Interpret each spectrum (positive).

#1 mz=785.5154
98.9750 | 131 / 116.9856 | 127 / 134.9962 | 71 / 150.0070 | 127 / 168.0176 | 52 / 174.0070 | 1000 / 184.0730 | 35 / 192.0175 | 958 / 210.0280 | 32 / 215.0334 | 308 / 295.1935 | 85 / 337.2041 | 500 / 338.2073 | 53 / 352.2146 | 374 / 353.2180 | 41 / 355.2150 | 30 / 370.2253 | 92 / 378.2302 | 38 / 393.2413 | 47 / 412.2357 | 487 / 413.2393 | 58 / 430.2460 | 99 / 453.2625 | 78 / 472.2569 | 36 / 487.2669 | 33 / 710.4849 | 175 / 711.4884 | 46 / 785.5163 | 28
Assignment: Not annotated. Eluted at 5.5 min.

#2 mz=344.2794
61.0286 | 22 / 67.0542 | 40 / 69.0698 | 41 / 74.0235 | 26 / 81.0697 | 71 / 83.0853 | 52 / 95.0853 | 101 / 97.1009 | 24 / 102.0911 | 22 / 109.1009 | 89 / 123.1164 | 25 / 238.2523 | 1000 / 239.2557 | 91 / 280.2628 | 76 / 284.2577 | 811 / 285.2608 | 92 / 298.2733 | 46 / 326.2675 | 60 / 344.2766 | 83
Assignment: The ion is C19H38NO4+. Class: Carboxylic acids and derivatives. Eluted at 5.5 min.

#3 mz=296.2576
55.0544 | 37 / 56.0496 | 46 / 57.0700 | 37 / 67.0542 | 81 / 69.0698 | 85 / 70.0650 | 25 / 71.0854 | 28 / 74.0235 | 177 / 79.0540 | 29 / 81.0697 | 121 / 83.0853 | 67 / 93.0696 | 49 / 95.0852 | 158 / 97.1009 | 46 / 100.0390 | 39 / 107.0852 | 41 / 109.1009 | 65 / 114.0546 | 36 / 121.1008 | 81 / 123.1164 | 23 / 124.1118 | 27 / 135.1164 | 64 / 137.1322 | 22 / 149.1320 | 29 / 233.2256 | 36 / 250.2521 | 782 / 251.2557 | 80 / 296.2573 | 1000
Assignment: The ion is C18H34NO2+. Eluted at 5.6 min.

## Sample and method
Sample origin: Alternaria
Instrument: Q Exactive
This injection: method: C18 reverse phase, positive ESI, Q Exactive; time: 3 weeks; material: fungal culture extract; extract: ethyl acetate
Data set: Chemical and Genetic Fungal Diversity
